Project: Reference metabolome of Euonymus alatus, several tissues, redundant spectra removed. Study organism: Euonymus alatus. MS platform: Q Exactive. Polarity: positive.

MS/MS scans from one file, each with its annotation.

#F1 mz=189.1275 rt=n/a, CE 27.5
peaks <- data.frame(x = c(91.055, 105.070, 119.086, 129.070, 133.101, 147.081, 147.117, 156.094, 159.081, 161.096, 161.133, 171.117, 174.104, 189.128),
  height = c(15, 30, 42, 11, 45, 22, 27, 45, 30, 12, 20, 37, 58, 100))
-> Ion formula C13H17O+; adduct and structure open. Confidence 1.00.
Annotated peaks: 91.055 C7H7+ (C6H10O lost) | 105.070 C8H9+ (C5H8O lost) | 119.086 C9H11+ (C4H6O lost) | 129.070 C10H9+ (C3H8O lost) | 133.101 C10H13+ (C3H4O lost) | 147.081 C10H11O+ (C3H6 lost) | 147.117 C11H15+ (C2H2O lost) | 156.094 C12H12+• | 159.081 C11H11O+ (C2H6 lost) | 161.096 C11H13O+ (C2H4 lost) | 161.133 C12H17+ (CO lost) | 171.117 C13H15+ (H2O lost) | 174.104 C12H14O+• | 189.128 C13H17O+ precursor

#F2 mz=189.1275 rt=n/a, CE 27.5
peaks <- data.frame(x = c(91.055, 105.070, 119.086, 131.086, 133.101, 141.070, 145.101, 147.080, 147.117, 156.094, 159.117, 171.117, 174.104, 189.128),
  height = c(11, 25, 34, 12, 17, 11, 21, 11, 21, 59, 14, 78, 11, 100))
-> Ion formula C13H17O+; adduct and structure open. Confidence 1.00.
Annotated peaks: 91.055 C7H7+ (C6H10O lost) | 105.070 C8H9+ (C5H8O lost) | 119.086 C9H11+ (C4H6O lost) | 131.086 C10H11+ (C3H6O lost) | 133.101 C10H13+ (C3H4O lost) | 141.070 C11H9+ (C2H8O lost) | 145.101 C11H13+ (C2H4O lost) | 147.080 C10H11O+ (C3H6 lost) | 147.117 C11H15+ (C2H2O lost) | 156.094 C12H12+• | 159.117 C12H15+ (CH2O lost) | 171.117 C13H15+ (H2O lost) | 174.104 C12H14O+• | 189.128 C13H17O+ precursor

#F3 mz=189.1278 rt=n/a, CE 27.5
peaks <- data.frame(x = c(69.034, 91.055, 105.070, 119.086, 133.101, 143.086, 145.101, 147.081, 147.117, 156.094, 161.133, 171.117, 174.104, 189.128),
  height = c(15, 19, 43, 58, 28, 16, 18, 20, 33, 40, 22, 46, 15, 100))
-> Ion formula C13H17O+; adduct and structure open. Confidence 1.00.
Annotated peaks: 69.034 C4H5O+ | 91.055 C7H7+ (C6H10O lost) | 105.070 C8H9+ (C5H8O lost) | 119.086 C9H11+ (C4H6O lost) | 133.101 C10H13+ (C3H4O lost) | 143.086 C11H11+ (C2H6O lost) | 145.101 C11H13+ (C2H4O lost) | 147.081 C10H11O+ (C3H6 lost) | 147.117 C11H15+ (C2H2O lost) | 156.094 C12H12+• | 161.133 C12H17+ (CO lost) | 171.117 C13H15+ (H2O lost) | 174.104 C12H14O+• | 189.128 C13H17O+ precursor

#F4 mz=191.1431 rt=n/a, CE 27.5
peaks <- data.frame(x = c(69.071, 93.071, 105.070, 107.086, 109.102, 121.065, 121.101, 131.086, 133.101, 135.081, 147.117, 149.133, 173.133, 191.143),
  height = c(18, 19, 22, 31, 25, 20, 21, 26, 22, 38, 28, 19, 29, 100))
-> Ion formula C13H19O+; adduct and structure open. Confidence 1.00.
Annotated peaks: 69.071 C5H9+ | 93.071 C7H9+ (C6H10O lost) | 105.070 C8H9+ (C5H10O lost) | 107.086 C8H11+ (C5H8O lost) | 109.102 C8H13+ (C5H6O lost) | 121.065 C8H9O+ (C5H10 lost) | 121.101 C9H13+ (C4H6O lost) | 131.086 C10H11+ (C3H8O lost) | 133.101 C10H13+ (C3H6O lost) | 135.081 C9H11O+ (C4H8 lost) | 147.117 C11H15+ (C2H4O lost) | 149.133 C11H17+ (C2H2O lost) | 173.133 C13H17+ (H2O lost) | 191.143 C13H19O+ precursor

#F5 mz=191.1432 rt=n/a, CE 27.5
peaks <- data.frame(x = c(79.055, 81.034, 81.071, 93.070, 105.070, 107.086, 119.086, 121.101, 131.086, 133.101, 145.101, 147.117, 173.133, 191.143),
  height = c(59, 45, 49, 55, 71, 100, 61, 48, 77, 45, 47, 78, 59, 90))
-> Ion formula C13H19O+; adduct and structure open. Confidence 1.00.
Annotated peaks: 79.055 C6H7+ | 81.034 C5H5O+ | 81.071 C6H9+ | 93.070 C7H9+ (C6H10O lost) | 105.070 C8H9+ (C5H10O lost) | 107.086 C8H11+ (C5H8O lost) | 119.086 C9H11+ (C4H8O lost) | 121.101 C9H13+ (C4H6O lost) | 131.086 C10H11+ (C3H8O lost) | 133.101 C10H13+ (C3H6O lost) | 145.101 C11H13+ (C2H6O lost) | 147.117 C11H15+ (C2H4O lost) | 173.133 C13H17+ (H2O lost) | 191.143 C13H19O+ precursor

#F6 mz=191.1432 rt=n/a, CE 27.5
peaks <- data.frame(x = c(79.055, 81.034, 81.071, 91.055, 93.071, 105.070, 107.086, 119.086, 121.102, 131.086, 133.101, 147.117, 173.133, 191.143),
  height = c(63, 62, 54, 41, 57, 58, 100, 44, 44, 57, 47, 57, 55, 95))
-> Ion formula C13H19O+; adduct and structure open. Confidence 1.00.
Annotated peaks: 79.055 C6H7+ | 81.034 C5H5O+ | 81.071 C6H9+ | 91.055 C7H7+ | 93.071 C7H9+ (C6H10O lost) | 105.070 C8H9+ (C5H10O lost) | 107.086 C8H11+ (C5H8O lost) | 119.086 C9H11+ (C4H8O lost) | 121.102 C9H13+ (C4H6O lost) | 131.086 C10H11+ (C3H8O lost) | 133.101 C10H13+ (C3H6O lost) | 147.117 C11H15+ (C2H4O lost) | 173.133 C13H17+ (H2O lost) | 191.143 C13H19O+ precursor

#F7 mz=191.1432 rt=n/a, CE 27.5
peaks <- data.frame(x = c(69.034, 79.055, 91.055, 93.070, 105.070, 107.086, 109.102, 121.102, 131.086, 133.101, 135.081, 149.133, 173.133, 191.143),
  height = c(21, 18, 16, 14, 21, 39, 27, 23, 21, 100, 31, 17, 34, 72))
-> Ion formula C13H19O+; adduct and structure open. Confidence 1.00.
Annotated peaks: 69.034 C4H5O+ | 79.055 C6H7+ | 91.055 C7H7+ | 93.070 C7H9+ (C6H10O lost) | 105.070 C8H9+ (C5H10O lost) | 107.086 C8H11+ (C5H8O lost) | 109.102 C8H13+ (C5H6O lost) | 121.102 C9H13+ (C4H6O lost) | 131.086 C10H11+ (C3H8O lost) | 133.101 C10H13+ (C3H6O lost) | 135.081 C9H11O+ (C4H8 lost) | 149.133 C11H17+ (C2H2O lost) | 173.133 C13H17+ (H2O lost) | 191.143 C13H19O+ precursor

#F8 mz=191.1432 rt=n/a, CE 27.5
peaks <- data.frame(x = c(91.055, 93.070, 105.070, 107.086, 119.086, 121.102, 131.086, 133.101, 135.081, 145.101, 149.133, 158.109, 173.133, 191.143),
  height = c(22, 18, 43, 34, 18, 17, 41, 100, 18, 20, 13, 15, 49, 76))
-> Ion formula C13H19O+; adduct and structure open. Confidence 1.00.
Annotated peaks: 91.055 C7H7+ | 93.070 C7H9+ (C6H10O lost) | 105.070 C8H9+ (C5H10O lost) | 107.086 C8H11+ (C5H8O lost) | 119.086 C9H11+ (C4H8O lost) | 121.102 C9H13+ (C4H6O lost) | 131.086 C10H11+ (C3H8O lost) | 133.101 C10H13+ (C3H6O lost) | 135.081 C9H11O+ (C4H8 lost) | 145.101 C11H13+ (C2H6O lost) | 149.133 C11H17+ (C2H2O lost) | 158.109 C12H14+• | 173.133 C13H17+ (H2O lost) | 191.143 C13H19O+ precursor

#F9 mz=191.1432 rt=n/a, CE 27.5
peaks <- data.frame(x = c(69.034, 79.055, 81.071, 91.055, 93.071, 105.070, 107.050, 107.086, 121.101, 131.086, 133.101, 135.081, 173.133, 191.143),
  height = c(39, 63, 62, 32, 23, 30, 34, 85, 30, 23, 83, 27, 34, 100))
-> Ion formula C13H19O+; adduct and structure open. Confidence 1.00.
Annotated peaks: 69.034 C4H5O+ | 79.055 C6H7+ | 81.071 C6H9+ | 91.055 C7H7+ | 93.071 C7H9+ (C6H10O lost) | 105.070 C8H9+ (C5H10O lost) | 107.050 C7H7O+ (C6H12 lost) | 107.086 C8H11+ (C5H8O lost) | 121.101 C9H13+ (C4H6O lost) | 131.086 C10H11+ (C3H8O lost) | 133.101 C10H13+ (C3H6O lost) | 135.081 C9H11O+ (C4H8 lost) | 173.133 C13H17+ (H2O lost) | 191.143 C13H19O+ precursor

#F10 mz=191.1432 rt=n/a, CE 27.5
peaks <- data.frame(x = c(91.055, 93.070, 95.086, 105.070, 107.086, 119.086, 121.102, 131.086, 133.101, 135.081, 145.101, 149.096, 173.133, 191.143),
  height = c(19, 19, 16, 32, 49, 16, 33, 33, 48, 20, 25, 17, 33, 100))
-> Ion formula C13H19O+; adduct and structure open. Confidence 1.00.
Annotated peaks: 91.055 C7H7+ | 93.070 C7H9+ (C6H10O lost) | 95.086 C7H11+ (C6H8O lost) | 105.070 C8H9+ (C5H10O lost) | 107.086 C8H11+ (C5H8O lost) | 119.086 C9H11+ (C4H8O lost) | 121.102 C9H13+ (C4H6O lost) | 131.086 C10H11+ (C3H8O lost) | 133.101 C10H13+ (C3H6O lost) | 135.081 C9H11O+ (C4H8 lost) | 145.101 C11H13+ (C2H6O lost) | 149.096 C10H13O+ (C3H6 lost) | 173.133 C13H17+ (H2O lost) | 191.143 C13H19O+ precursor

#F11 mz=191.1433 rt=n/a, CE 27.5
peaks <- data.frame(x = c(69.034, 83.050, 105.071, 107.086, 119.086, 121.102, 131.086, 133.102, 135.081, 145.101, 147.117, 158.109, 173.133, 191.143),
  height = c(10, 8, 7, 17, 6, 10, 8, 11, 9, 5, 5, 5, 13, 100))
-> Ion formula C13H19O+; adduct and structure open. Confidence 1.00.
Annotated peaks: 69.034 C4H5O+ | 83.050 C5H7O+ | 105.071 C8H9+ (C5H10O lost) | 107.086 C8H11+ (C5H8O lost) | 119.086 C9H11+ (C4H8O lost) | 121.102 C9H13+ (C4H6O lost) | 131.086 C10H11+ (C3H8O lost) | 133.102 C10H13+ (C3H6O lost) | 135.081 C9H11O+ (C4H8 lost) | 145.101 C11H13+ (C2H6O lost) | 147.117 C11H15+ (C2H4O lost) | 158.109 C12H14+• | 173.133 C13H17+ (H2O lost) | 191.143 C13H19O+ precursor

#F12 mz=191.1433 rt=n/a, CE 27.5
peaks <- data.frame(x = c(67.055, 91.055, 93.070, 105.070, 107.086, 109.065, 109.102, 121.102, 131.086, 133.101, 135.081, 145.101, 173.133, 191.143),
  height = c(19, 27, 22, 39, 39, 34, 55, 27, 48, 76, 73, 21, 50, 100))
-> Ion formula C13H19O+; adduct and structure open. Confidence 1.00.
Candidates for C13H18O [M+H]+, with the chance of each: 4-(2,6,6-trimethylcyclohex-2-en-1-ylidene)but-3-en-2-one, CC(=O)C=C=C1C(C)=CCCC1(C)C (23%) | 4-(6,6-dimethyl-2-bicyclo[3.1.1]hept-2-enyl)but-3-en-2-one, CC(=O)C=CC1=CCC2CC1C2(C)C (8%) | none of these (69%)
Annotated peaks: 67.055 C5H7+ | 91.055 C7H7+ | 93.070 C7H9+ (C6H10O lost) | 105.070 C8H9+ (C5H10O lost) | 107.086 C8H11+ (C5H8O lost) | 109.065 C7H9O+ (C6H10 lost) | 109.102 C8H13+ (C5H6O lost) | 121.102 C9H13+ (C4H6O lost) | 131.086 C10H11+ (C3H8O lost) | 133.101 C10H13+ (C3H6O lost) | 135.081 C9H11O+ (C4H8 lost) | 145.101 C11H13+ (C2H6O lost) | 173.133 C13H17+ (H2O lost) | 191.143 C13H19O+ precursor

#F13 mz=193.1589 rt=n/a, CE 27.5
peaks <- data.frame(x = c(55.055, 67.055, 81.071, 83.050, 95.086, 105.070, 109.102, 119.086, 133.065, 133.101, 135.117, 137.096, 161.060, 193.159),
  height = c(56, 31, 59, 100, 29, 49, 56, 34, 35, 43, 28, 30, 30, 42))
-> Ion formula C13H21O+; adduct and structure open. Confidence 1.00.
Candidates for C13H20O [M+H]+, with the chance of each: pseudoionone, CC(=O)C=CC=C(C)CCC=C(C)C (17%) | Ionone, CC(=O)C=CC1C(C)=CCCC1(C)C (9%) | 8-methyl-5-propan-2-ylnona-3,6,8-trien-2-one, C=C(C)C=CC(C=CC(C)=O)C(C)C (3%) | none of these (71%)
Annotated peaks: 55.055 C4H7+ | 67.055 C5H7+ | 81.071 C6H9+ | 83.050 C5H7O+ | 95.086 C7H11+ (C6H10O lost) | 105.070 C8H9+ (C5H12O lost) | 109.102 C8H13+ (C5H8O lost) | 119.086 C9H11+ (C4H10O lost) | 133.101 C10H13+ (C3H8O lost) | 135.117 C10H15+ (C3H6O lost) | 137.096 C9H13O+ (C4H8 lost) | 193.159 C13H21O+ precursor

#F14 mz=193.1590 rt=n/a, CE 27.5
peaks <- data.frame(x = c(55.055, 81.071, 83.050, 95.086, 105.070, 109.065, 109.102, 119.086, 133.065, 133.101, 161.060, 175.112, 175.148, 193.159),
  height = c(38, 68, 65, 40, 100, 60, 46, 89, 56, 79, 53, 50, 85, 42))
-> Ion formula C13H21O+; adduct and structure open. Confidence 1.00.
Annotated peaks: 55.055 C4H7+ | 81.071 C6H9+ | 83.050 C5H7O+ | 95.086 C7H11+ (C6H10O lost) | 105.070 C8H9+ (C5H12O lost) | 109.065 C7H9O+ (C6H12 lost) | 109.102 C8H13+ (C5H8O lost) | 119.086 C9H11+ (C4H10O lost) | 133.101 C10H13+ (C3H8O lost) | 175.148 C13H19+ (H2O lost) | 193.159 C13H21O+ precursor

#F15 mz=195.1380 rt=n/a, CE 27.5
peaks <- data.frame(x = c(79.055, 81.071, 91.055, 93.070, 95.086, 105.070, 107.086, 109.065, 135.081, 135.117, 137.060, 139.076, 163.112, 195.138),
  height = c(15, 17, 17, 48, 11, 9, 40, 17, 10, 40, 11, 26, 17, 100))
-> Ion formula C12H19O2+; adduct and structure open. Confidence 1.00.
Annotated peaks: 79.055 C6H7+ | 81.071 C6H9+ | 91.055 C7H7+ | 93.070 C7H9+ | 95.086 C7H11+ | 105.070 C8H9+ (C4H10O2 lost) | 107.086 C8H11+ (C4H8O2 lost) | 109.065 C7H9O+ (C5H10O lost) | 135.081 C9H11O+ (C3H8O lost) | 135.117 C10H15+ (C2H4O2 lost) | 137.060 C8H9O2+ (C4H10 lost) | 139.076 C8H11O2+ (C4H8 lost) | 163.112 C11H15O+ (CH4O lost) | 195.138 C12H19O2+ precursor

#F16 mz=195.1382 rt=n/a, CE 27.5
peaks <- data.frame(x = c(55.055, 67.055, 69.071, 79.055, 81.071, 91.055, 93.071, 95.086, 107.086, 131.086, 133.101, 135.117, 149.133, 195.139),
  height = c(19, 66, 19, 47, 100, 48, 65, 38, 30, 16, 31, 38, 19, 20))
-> Ion formula C12H19O2+; adduct and structure open. Confidence 1.00.
Annotated peaks: 55.055 C4H7+ | 67.055 C5H7+ | 69.071 C5H9+ | 79.055 C6H7+ | 81.071 C6H9+ | 91.055 C7H7+ | 93.071 C7H9+ | 95.086 C7H11+ | 107.086 C8H11+ (C4H8O2 lost) | 131.086 C10H11+ (C2H8O2 lost) | 133.101 C10H13+ (C2H6O2 lost) | 135.117 C10H15+ (C2H4O2 lost) | 149.133 C11H17+ (CH2O2 lost) | 195.139 C12H19O2+ precursor

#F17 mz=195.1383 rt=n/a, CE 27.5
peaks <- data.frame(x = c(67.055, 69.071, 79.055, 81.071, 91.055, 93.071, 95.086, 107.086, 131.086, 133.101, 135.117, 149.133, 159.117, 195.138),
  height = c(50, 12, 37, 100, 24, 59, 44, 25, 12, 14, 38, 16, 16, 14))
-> Ion formula C12H19O2+; adduct and structure open. Confidence 1.00.
Annotated peaks: 67.055 C5H7+ | 69.071 C5H9+ | 79.055 C6H7+ | 81.071 C6H9+ | 91.055 C7H7+ | 93.071 C7H9+ | 95.086 C7H11+ | 107.086 C8H11+ (C4H8O2 lost) | 131.086 C10H11+ (C2H8O2 lost) | 133.101 C10H13+ (C2H6O2 lost) | 135.117 C10H15+ (C2H4O2 lost) | 149.133 C11H17+ (CH2O2 lost) | 159.117 C12H15+ (2 H2O lost) | 195.138 C12H19O2+ precursor

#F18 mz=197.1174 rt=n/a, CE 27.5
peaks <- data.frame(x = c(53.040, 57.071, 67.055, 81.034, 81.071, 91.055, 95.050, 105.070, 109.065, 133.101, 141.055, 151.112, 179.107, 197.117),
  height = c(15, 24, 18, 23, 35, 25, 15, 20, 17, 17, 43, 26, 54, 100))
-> Likely formula C11H16O3 ([M+H]+, ion C11H17O3+). Confidence 0.72.
Annotated peaks: 53.040 C4H5+ | 57.071 C4H9+ | 67.055 C5H7+ | 81.034 C5H5O+ | 81.071 C6H9+ | 91.055 C7H7+ | 95.050 C6H7O+ | 105.070 C8H9+ (C3H8O3 lost) | 109.065 C7H9O+ (C4H8O2 lost) | 133.101 C10H13+ (CH2O2 + H2O lost) | 141.055 C7H9O3+ (C4H8 lost) | 151.112 C10H15O+ (CH2O2 lost) | 179.107 C11H15O2+ (H2O lost) | 197.117 C11H17O3+ precursor

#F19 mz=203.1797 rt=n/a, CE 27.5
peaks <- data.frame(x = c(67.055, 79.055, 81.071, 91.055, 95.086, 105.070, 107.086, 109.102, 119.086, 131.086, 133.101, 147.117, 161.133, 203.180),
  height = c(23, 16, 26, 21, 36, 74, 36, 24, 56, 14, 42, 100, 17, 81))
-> Ion formula C15H23+; adduct and structure open. Confidence 1.00.
Annotated peaks: 67.055 C5H7+ | 79.055 C6H7+ | 81.071 C6H9+ | 91.055 C7H7+ | 95.086 C7H11+ | 105.070 C8H9+ (C7H14 lost) | 107.086 C8H11+ (C7H12 lost) | 109.102 C8H13+ (C7H10 lost) | 119.086 C9H11+ (C6H12 lost) | 131.086 C10H11+ (C5H12 lost) | 133.101 C10H13+ (C5H10 lost) | 147.117 C11H15+ (C4H8 lost) | 161.133 C12H17+ (C3H6 lost) | 203.180 C15H23+ precursor

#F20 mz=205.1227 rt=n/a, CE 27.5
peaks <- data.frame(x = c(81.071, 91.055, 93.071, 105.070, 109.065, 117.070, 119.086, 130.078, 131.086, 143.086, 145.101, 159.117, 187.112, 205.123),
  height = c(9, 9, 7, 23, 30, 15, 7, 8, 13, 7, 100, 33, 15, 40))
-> Ion formula C13H17O2+; adduct and structure open. Confidence 1.00.
Annotated peaks: 81.071 C6H9+ | 91.055 C7H7+ | 93.071 C7H9+ | 105.070 C8H9+ | 109.065 C7H9O+ (C6H8O lost) | 117.070 C9H9+ (C4H8O2 lost) | 119.086 C9H11+ (C4H6O2 lost) | 131.086 C10H11+ (C3H6O2 lost) | 143.086 C11H11+ (C2H6O2 lost) | 145.101 C11H13+ (C2H4O2 lost) | 159.117 C12H15+ (CH2O2 lost) | 187.112 C13H15O+ (H2O lost) | 205.123 C13H17O2+ precursor

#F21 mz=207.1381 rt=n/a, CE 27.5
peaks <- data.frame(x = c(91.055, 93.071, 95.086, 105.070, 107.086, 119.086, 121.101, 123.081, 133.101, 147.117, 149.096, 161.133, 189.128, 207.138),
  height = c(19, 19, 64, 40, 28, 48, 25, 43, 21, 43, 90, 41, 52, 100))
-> Likely formula C13H18O2 ([M+H]+, ion C13H19O2+). Confidence 0.80.
Candidates for C13H18O2 [M+H]+, with the chance of each: 4-Oxo-b-ionone, CC(=O)C=CC1=C(C)C(=O)CCC1(C)C (6%) | 3,5,5-trimethyl-4-[(E)-3-oxobut-1-enyl]cyclohex-3-en-1-one, CC(=O)C=CC1=C(C)CC(=O)CC1(C)C (4%) | none of these (90%)
Annotated peaks: 91.055 C7H7+ | 93.071 C7H9+ | 95.086 C7H11+ | 105.070 C8H9+ | 107.086 C8H11+ | 119.086 C9H11+ (C4H8O2 lost) | 121.101 C9H13+ (C4H6O2 lost) | 123.081 C8H11O+ (C5H8O lost) | 133.101 C10H13+ (C3H6O2 lost) | 147.117 C11H15+ (C2H4O2 lost) | 149.096 C10H13O+ (C3H6O lost) | 161.133 C12H17+ (CH2O2 lost) | 189.128 C13H17O+ (H2O lost) | 207.138 C13H19O2+ precursor

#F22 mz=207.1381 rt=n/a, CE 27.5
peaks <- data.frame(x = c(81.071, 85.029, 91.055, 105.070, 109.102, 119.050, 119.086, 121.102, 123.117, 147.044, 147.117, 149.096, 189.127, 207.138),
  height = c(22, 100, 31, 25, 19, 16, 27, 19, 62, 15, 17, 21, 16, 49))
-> Ion formula C13H19O2+; adduct and structure open. Confidence 0.99.
Annotated peaks: 81.071 C6H9+ | 85.029 C4H5O2+ | 91.055 C7H7+ | 105.070 C8H9+ | 109.102 C8H13+ (C5H6O2 lost) | 119.050 C8H7O+ (C5H12O lost) | 119.086 C9H11+ (C4H8O2 lost) | 121.102 C9H13+ (C4H6O2 lost) | 123.117 C9H15+ (C4H4O2 lost) | 147.117 C11H15+ (C2H4O2 lost) | 149.096 C10H13O+ (C3H6O lost) | 189.127 C13H17O+ (H2O lost) | 207.138 C13H19O2+ precursor

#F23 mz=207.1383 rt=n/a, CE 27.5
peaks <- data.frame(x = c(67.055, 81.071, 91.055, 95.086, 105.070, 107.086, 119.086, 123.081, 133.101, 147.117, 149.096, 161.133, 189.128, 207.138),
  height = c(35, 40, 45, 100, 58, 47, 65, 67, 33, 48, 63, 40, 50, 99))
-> Ion formula C13H19O2+; adduct and structure open. Confidence 1.00.
Candidates for C13H18O2 [M+H]+, with the chance of each: 4-Oxo-b-ionone, CC(=O)C=CC1=C(C)C(=O)CCC1(C)C (8%) | 3,5,5-trimethyl-4-[(E)-3-oxobut-1-enyl]cyclohex-2-en-1-one, CC(=O)C=CC1C(C)=CC(=O)CC1(C)C (5%) | none of these (87%)
Annotated peaks: 67.055 C5H7+ | 81.071 C6H9+ | 91.055 C7H7+ | 95.086 C7H11+ | 105.070 C8H9+ | 107.086 C8H11+ | 119.086 C9H11+ (C4H8O2 lost) | 123.081 C8H11O+ (C5H8O lost) | 133.101 C10H13+ (C3H6O2 lost) | 147.117 C11H15+ (C2H4O2 lost) | 149.096 C10H13O+ (C3H6O lost) | 161.133 C12H17+ (CH2O2 lost) | 189.128 C13H17O+ (H2O lost) | 207.138 C13H19O2+ precursor

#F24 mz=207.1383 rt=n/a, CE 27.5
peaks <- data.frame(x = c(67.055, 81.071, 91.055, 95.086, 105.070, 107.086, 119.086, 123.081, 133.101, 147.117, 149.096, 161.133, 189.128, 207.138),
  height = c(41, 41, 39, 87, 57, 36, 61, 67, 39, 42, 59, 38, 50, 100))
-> Ion formula C13H19O2+; adduct and structure open. Confidence 1.00.
Candidates for C13H18O2 [M+H]+, with the chance of each: 4-Oxo-b-ionone, CC(=O)C=CC1=C(C)C(=O)CCC1(C)C (8%) | 3,5,5-trimethyl-4-[(E)-3-oxobut-1-enyl]cyclohex-2-en-1-one, CC(=O)C=CC1C(C)=CC(=O)CC1(C)C (5%) | none of these (87%)
Annotated peaks: 67.055 C5H7+ | 81.071 C6H9+ | 91.055 C7H7+ | 95.086 C7H11+ | 105.070 C8H9+ | 107.086 C8H11+ | 119.086 C9H11+ (C4H8O2 lost) | 123.081 C8H11O+ (C5H8O lost) | 133.101 C10H13+ (C3H6O2 lost) | 147.117 C11H15+ (C2H4O2 lost) | 149.096 C10H13O+ (C3H6O lost) | 161.133 C12H17+ (CH2O2 lost) | 189.128 C13H17O+ (H2O lost) | 207.138 C13H19O2+ precursor

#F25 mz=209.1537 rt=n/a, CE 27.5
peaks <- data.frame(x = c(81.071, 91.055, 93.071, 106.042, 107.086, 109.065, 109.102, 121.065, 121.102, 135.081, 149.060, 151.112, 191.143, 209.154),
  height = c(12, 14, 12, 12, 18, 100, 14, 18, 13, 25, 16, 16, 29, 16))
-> Ion formula C13H21O2+; adduct and structure open. Confidence 1.00.
Annotated peaks: 81.071 C6H9+ | 91.055 C7H7+ | 93.071 C7H9+ | 106.042 C7H6O+• | 107.086 C8H11+ | 109.065 C7H9O+ | 109.102 C8H13+ | 121.065 C8H9O+ (C5H12O lost) | 121.102 C9H13+ (C4H8O2 lost) | 135.081 C9H11O+ (C4H10O lost) | 151.112 C10H15O+ (C3H6O lost) | 191.143 C13H19O+ (H2O lost) | 209.154 C13H21O2+ precursor

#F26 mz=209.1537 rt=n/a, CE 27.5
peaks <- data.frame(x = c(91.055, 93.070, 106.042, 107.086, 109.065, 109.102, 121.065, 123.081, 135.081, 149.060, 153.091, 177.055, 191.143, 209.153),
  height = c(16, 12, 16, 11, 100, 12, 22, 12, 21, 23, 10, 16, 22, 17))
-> Ion formula C13H21O2+; adduct and structure open. Confidence 1.00.
Annotated peaks: 91.055 C7H7+ | 93.070 C7H9+ | 106.042 C7H6O+• | 107.086 C8H11+ | 109.065 C7H9O+ | 109.102 C8H13+ | 121.065 C8H9O+ (C5H12O lost) | 123.081 C8H11O+ (C5H10O lost) | 135.081 C9H11O+ (C4H10O lost) | 153.091 C9H13O2+ (C4H8 lost) | 191.143 C13H19O+ (H2O lost) | 209.153 C13H21O2+ precursor

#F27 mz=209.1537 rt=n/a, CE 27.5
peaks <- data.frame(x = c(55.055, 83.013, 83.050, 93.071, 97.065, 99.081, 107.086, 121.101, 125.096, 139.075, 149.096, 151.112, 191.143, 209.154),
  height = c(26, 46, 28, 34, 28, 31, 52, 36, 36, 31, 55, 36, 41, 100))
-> Ion formula C13H21O2+; adduct and structure open. Confidence 1.00.
Annotated peaks: 55.055 C4H7+ | 83.013 C4H3O2+ | 83.050 C5H7O+ | 93.071 C7H9+ | 97.065 C6H9O+ | 99.081 C6H11O+ | 107.086 C8H11+ | 121.101 C9H13+ (C4H8O2 lost) | 125.096 C8H13O+ (C5H8O lost) | 139.075 C8H11O2+ (C5H10 lost) | 149.096 C10H13O+ (C3H8O lost) | 151.112 C10H15O+ (C3H6O lost) | 191.143 C13H19O+ (H2O lost) | 209.154 C13H21O2+ precursor

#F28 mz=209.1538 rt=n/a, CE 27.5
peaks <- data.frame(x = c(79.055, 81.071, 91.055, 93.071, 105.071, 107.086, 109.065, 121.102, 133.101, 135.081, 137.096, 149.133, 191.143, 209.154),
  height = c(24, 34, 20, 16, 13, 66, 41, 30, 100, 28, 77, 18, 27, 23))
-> Ion formula C13H21O2+; adduct and structure open. Confidence 1.00.
Annotated peaks: 79.055 C6H7+ | 81.071 C6H9+ | 91.055 C7H7+ | 93.071 C7H9+ | 105.071 C8H9+ | 107.086 C8H11+ | 109.065 C7H9O+ | 121.102 C9H13+ (C4H8O2 lost) | 133.101 C10H13+ (C3H8O2 lost) | 135.081 C9H11O+ (C4H10O lost) | 137.096 C9H13O+ (C4H8O lost) | 149.133 C11H17+ (C2H4O2 lost) | 191.143 C13H19O+ (H2O lost) | 209.154 C13H21O2+ precursor

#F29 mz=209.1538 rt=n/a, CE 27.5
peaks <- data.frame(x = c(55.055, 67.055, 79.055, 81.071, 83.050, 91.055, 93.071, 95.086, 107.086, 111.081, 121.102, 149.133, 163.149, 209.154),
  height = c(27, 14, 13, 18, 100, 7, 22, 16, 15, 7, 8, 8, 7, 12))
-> Ion formula C13H21O2+; adduct and structure open. Confidence 1.00.
Annotated peaks: 55.055 C4H7+ | 67.055 C5H7+ | 79.055 C6H7+ | 81.071 C6H9+ | 83.050 C5H7O+ | 91.055 C7H7+ | 93.071 C7H9+ | 95.086 C7H11+ | 107.086 C8H11+ | 111.081 C7H11O+ (C6H10O lost) | 121.102 C9H13+ (C4H8O2 lost) | 149.133 C11H17+ (C2H4O2 lost) | 163.149 C12H19+ (CH2O2 lost) | 209.154 C13H21O2+ precursor

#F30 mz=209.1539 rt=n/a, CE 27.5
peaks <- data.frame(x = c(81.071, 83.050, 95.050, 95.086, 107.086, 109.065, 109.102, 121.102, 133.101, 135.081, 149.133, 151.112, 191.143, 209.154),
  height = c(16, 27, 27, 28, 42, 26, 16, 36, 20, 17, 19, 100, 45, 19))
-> Ion formula C13H21O2+; adduct and structure open. Confidence 1.00.
Annotated peaks: 81.071 C6H9+ | 83.050 C5H7O+ | 95.050 C6H7O+ | 95.086 C7H11+ | 107.086 C8H11+ | 109.065 C7H9O+ | 109.102 C8H13+ | 121.102 C9H13+ (C4H8O2 lost) | 133.101 C10H13+ (C3H8O2 lost) | 135.081 C9H11O+ (C4H10O lost) | 149.133 C11H17+ (C2H4O2 lost) | 151.112 C10H15O+ (C3H6O lost) | 191.143 C13H19O+ (H2O lost) | 209.154 C13H21O2+ precursor

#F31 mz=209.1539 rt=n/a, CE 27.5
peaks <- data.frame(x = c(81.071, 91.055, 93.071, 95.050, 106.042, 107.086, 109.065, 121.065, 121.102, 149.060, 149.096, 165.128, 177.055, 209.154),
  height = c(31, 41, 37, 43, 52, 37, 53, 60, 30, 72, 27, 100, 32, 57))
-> Ion formula C13H21O2+; adduct and structure open. Confidence 1.00.
Annotated peaks: 81.071 C6H9+ | 91.055 C7H7+ | 93.071 C7H9+ | 95.050 C6H7O+ | 106.042 C7H6O+• | 107.086 C8H11+ | 109.065 C7H9O+ | 121.065 C8H9O+ (C5H12O lost) | 121.102 C9H13+ (C4H8O2 lost) | 149.096 C10H13O+ (C3H8O lost) | 165.128 C11H17O+ (C2H4O lost) | 209.154 C13H21O2+ precursor

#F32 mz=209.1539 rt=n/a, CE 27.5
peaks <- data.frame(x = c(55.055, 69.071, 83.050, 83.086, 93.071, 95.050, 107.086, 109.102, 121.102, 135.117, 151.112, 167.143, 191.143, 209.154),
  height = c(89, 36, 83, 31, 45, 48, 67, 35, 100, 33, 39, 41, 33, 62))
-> Ion formula C13H21O2+; adduct and structure open. Confidence 1.00.
Annotated peaks: 55.055 C4H7+ | 69.071 C5H9+ | 83.050 C5H7O+ | 83.086 C6H11+ | 93.071 C7H9+ | 95.050 C6H7O+ | 107.086 C8H11+ | 109.102 C8H13+ | 121.102 C9H13+ (C4H8O2 lost) | 135.117 C10H15+ (C3H6O2 lost) | 151.112 C10H15O+ (C3H6O lost) | 167.143 C11H19O+ (C2H2O lost) | 191.143 C13H19O+ (H2O lost) | 209.154 C13H21O2+ precursor

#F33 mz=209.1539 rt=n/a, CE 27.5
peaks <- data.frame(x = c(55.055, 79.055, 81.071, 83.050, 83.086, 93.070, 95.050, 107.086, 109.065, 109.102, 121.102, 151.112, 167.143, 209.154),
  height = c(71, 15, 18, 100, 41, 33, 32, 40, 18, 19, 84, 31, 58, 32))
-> Ion formula C13H21O2+; adduct and structure open. Confidence 1.00.
Annotated peaks: 55.055 C4H7+ | 79.055 C6H7+ | 81.071 C6H9+ | 83.050 C5H7O+ | 83.086 C6H11+ | 93.070 C7H9+ | 95.050 C6H7O+ | 107.086 C8H11+ | 109.065 C7H9O+ | 109.102 C8H13+ | 121.102 C9H13+ (C4H8O2 lost) | 151.112 C10H15O+ (C3H6O lost) | 167.143 C11H19O+ (C2H2O lost) | 209.154 C13H21O2+ precursor
